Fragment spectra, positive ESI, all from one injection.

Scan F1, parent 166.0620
86.0970;100 C5H12N+ loss of HPO3
71.0731;76
59.0725;31
60.0811;20 C3H10N+
58.0661;19 C3H8N+
80.9743;15 H2O3P+ loss of C5H11N
166.0632;7 precursor
106.9893;6 C2H4O3P+ loss of C3H9N
56.0482;3
Annotation: Level 4: C5H13NO3P+.

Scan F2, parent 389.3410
389.3390;100 precursor
95.0845;19 C7H11+
57.0695;19 C4H9+
81.0695;17 C6H9+
371.3286;15 C26H43O+ loss of H2O
109.1000;14 C8H13+
121.1000;12 C9H13+
93.0698;12 C7H9+
69.0699;11 C5H9+
107.0842;10 C8H11+
Annotation: Composition C26H45O2+; not identified further. (p = 0.99).

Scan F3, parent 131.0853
91.0535;100 C7H7+ loss of C3H4
115.0539;20 C9H7+ loss of CH4
131.0853;19 precursor
116.0610;18
129.0686;8
128.0614;7
65.0380;6 C5H5+ loss of C5H6
57.9342;5
103.0515;3
82.9806;3
Annotation: Composition C10H11+; not identified further. Class: Benzene and substituted derivatives. (p = 1.00).

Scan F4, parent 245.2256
79.0550;100 C6H7+
93.0694;65 C7H9+
95.0852;60 C7H11+
81.0703;46 C6H9+
245.2269;43 precursor
121.0992;42
135.1162;41 C10H15+
163.1479;40 C12H19+ loss of C6H10
91.0545;38 C7H7+
175.1446;34
Annotation: Composition C18H29+; not identified further. (p = 1.00).

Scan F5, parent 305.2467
81.0694;100 C6H9+
93.0700;65 C7H9+
109.0997;51 C8H13+
57.0702;50 C4H9+
95.0865;41 C7H11+
121.1030;39
67.0544;34 C5H7+
123.1161;33 C9H15+
83.0854;32 C6H11+
135.1168;32 C10H15+
Annotation: Composition C20H33O2+; not identified further. (p = 1.00).

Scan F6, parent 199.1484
199.1469;100 precursor
142.0767;95
157.1004;95 C12H13+ loss of C3H6
143.0848;93 C11H11+ loss of C4H8
184.1232;79
169.0998;67 C13H13+ loss of C2H6
156.0925;60
105.0696;55 C8H9+ loss of C7H10
171.1152;55 C13H15+ loss of C2H4
77.0385;52 C6H5+
Annotation: Composition C15H19+; not identified further. (p = 1.00).

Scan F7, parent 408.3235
408.3236;100 precursor
86.0959;35 C5H12N+
184.0729;28 C5H15NO4P+
125.0000;26 C2H6O4P+
166.0586;6
60.0809;5 C3H10N+
163.0953;5
235.9908;4
98.9830;3 H4O4P+
104.1066;3 C5H14NO+
Annotation: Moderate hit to Miltefosine, CCCCCCCCCCCCCCCCOP(=O)([O-])OCC[N+](C)(C)C; C21H46NO4P as [M+H]+. The formula is firmer than the structure. Chain isomers are possible. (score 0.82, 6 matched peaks).

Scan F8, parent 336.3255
95.0855;100 C7H11+
81.0698;95 C6H9+
83.0855;84 C6H11+
97.1009;79 C7H13+
69.0698;63 C5H9+
123.1157;52 C9H15+
55.0538;41 C4H7+
137.1313;35 C10H17+
109.1003;33 C8H13+
71.0859;30 C5H11+
Annotation: Ion C22H42NO+, likely [M+H]+ of C22H41NO; structure open. (p = 0.90).

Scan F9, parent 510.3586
72.0814;100 C4H10N+
341.3020;39 C21H41O3+
104.1073;19 C5H14NO+
492.3715;13
510.3639;12
184.0728;9 C5H15NO4P+
57.0704;7 C4H9+
73.0839;6
170.0563;5 C4H13NO4P+
85.0999;4 C6H13+
Annotation: Ion C25H53NO7P+, likely [M+H]+ of C25H52NO7P; structure open. Class: Glycerophospholipids. (p = 0.93).
Possible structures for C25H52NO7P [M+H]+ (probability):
  0.46 CCCCCCCCCCCCCCCCCC(=O)OCC(O)COP(=O)(O)OCCN(C)C
  0.03 CCCCCCCCCCCCCCCCCC(=O)OC(CO)COP(=O)(O)OCCN(C)C
  0.51 none of these

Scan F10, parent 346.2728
105.0691;100 C8H9+
131.0845;79 C10H11+
117.0690;79 C9H9+
93.0688;78 C7H9+
81.0693;70 C6H9+
91.0535;65 C7H7+
95.0847;51 C7H11+
119.0851;46 C9H11+
67.0539;45 C5H7+
145.1004;43 C11H13+
Annotation: Composition C22H36NO2+; not identified further. (p = 1.00).

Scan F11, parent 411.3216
130.0494;100 C5H8NO3+
147.0758;43 C5H11N2O3+
129.0663;39 C5H9N2O2+
84.0451;27 C4H6NO+
83.0599;16 C4H7N2+
101.0718;11 C4H9N2O+
265.2509;11 C18H33O+
411.3192;8 precursor
69.0713;7
282.2791;7 C18H36NO+
Annotation: Ion C23H43N2O4+, likely [M+H]+ of C23H42N2O4; structure open. Class: Carboxylic acids and derivatives. (p = 0.97).

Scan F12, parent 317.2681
97.0998;100 C7H13+
95.0857;72 C7H11+
71.0865;60 C5H11+
69.0693;58 C5H9+
57.0701;54 C4H9+
67.0546;39 C5H7+
137.0933;37
145.1014;32 C11H13+
161.1303;29
109.0997;28 C8H13+
Annotation: Ion C18H37O4+, likely [M+H]+ of C18H36O4; structure open. (p = 0.97).

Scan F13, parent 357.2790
357.2774;100 precursor
69.0694;51 C5H9+
297.2562;48 C22H33+ loss of C2H4O2
295.2364;40
95.0851;29 C7H11+
81.0704;28 C6H9+
57.0703;27 C4H9+
241.1927;25 C18H25+
97.0995;24
121.0993;23
Annotation: Composition C24H37O2+; not identified further. (p = 0.98).
Possible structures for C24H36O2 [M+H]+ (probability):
  0.08 CC(=O)OC1CCC2(C)C(CCC3C2CCC24C=CCCC2CCC34)C1
  0.05 CC(=O)OC(C)=C1CCC2C3CC=C4CC(C)CCC4(C)C3CCC12C
  0.04 CC(=O)OC1CCC2(C)C(=CC=C3C2CCC2(C)C3CCC2C(C)C)C1
  0.83 none of these

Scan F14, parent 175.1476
119.0857;100 C9H11+ loss of C4H8
145.1012;63 C11H13+ loss of C2H6
133.1010;52 C10H13+ loss of C3H6
105.0698;51 C8H9+ loss of C5H10
147.1132;49
93.0714;40
160.1219;32
41.0397;23 C3H5+
132.0927;19
131.0874;18
Annotation: Composition C13H19+; not identified further. (p = 0.99).

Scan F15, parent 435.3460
435.3424;100 precursor
389.3399;53 C26H45O2+ loss of CH2O2
71.0859;12 C5H11+
293.2057;11
99.0798;10 C6H11O+
417.3367;10 C27H45O3+ loss of H2O
43.0546;9 C3H7+
399.3245;8 C27H43O2+ loss of 2 H2O
95.0850;6 C7H11+
267.1935;5 C16H27O3+
Annotation: Composition C27H47O4+; not identified further. (p = 0.97).

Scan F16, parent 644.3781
560.3332;100 C28H51NO8P+ loss of CH8O4
341.3033;64 C21H41O3+
542.3237;28 C28H49NO7P+
608.3547;27 C29H55NO10P+ loss of 2 H2O
590.3436;20 C29H53NO9P+ loss of 3 H2O
188.0902;18 C8H14NO4+
152.0697;18 C8H10NO2+
644.3740;18 precursor
626.3643;14 C29H57NO11P+ loss of H2O
220.0352;14 C7H11NO5P+
Annotation: Ion C29H59NO12P+, likely [M+H]+ of C29H58NO12P; structure open. Class: Glycerophospholipids. (p = 0.92).
Possible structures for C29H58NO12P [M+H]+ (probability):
  0.32 CCCCCCCCCCCCCCCCCC(=O)OCC(O)COP(=O)(O)OCCNCC1(O)OCC(O)C(O)C1O
  0.17 CCCCCCCCCCCCCCCCCC(=O)OC(CO)COP(=O)(O)OCCNCC1(O)OCC(O)C(O)C1O
  0.51 none of these

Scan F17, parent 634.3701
634.3674;100 precursor
575.2930;64
451.3019;38
602.3427;19
543.2630;10
86.0953;10 C5H12N+
419.2730;8
576.2964;8
146.9796;6
174.0757;5
Annotation: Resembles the [M+Na]+ spectrum of PC 21:1;O2 (m/z 632.3534); the precursor differs by +H2. So [M+Na]+ of C29H58NO10P. The scaffold is a hypothesis.

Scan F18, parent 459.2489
459.2473;100 precursor
339.2874;27 C19H40NaO3+
120.9668;13
195.0023;11 C3H9NaO6P+
441.2348;8 C21H39NaO6P+ loss of H2O
379.2820;5 C21H40NaO4+ loss of HPO3
83.0859;3 C6H11+
146.9812;3 C2H5NaO4P+
291.1927;3
361.2683;3 C21H38NaO3+ loss of H3PO4
Annotation: Ion C21H41NaO7P+, likely [M+Na]+ of C21H41O7P; structure open. Class: Glycerophospholipids. (p = 0.92).

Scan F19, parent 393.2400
155.0098;100 C3H8O5P+
57.0705;38 C4H9+
98.9846;32 H4O4P+
109.1010;31 C8H13+
95.0849;25 C7H11+
71.0858;25 C5H11+
67.0539;25 C5H7+
85.1009;23 C6H13+
83.0850;18 C6H11+
97.1016;15 C7H13+
Annotation: Composition C19H38O6P+; not identified further. Class: Glycerophospholipids. (p = 1.00).
Possible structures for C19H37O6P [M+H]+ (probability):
  0.30 CPA(16:0/0:0), CCCCCCCCCCCCCCCC(=O)OCC1COP(=O)(O)O1
  0.70 none of these

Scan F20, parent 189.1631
119.0862;100 C9H11+ loss of C5H10
133.1011;52 C10H13+ loss of C4H8
105.0703;48 C8H9+ loss of C6H12
69.0704;25 C5H9+
147.1168;23 C11H15+ loss of C3H6
81.0710;23 C6H9+
55.0546;22 C4H7+
189.1630;16 precursor
174.1378;14
67.0545;13 C5H7+
Annotation: Composition C14H21+; not identified further. (p = 1.00).
Possible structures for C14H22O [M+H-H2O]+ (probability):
  0.05 C=CC=CC=CC=CC(O)CCCCC (in silico)
  0.95 none of these

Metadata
Source: Homo sapiens
Mass spectrometer: 6545 Q-TOF LC/MS
Study: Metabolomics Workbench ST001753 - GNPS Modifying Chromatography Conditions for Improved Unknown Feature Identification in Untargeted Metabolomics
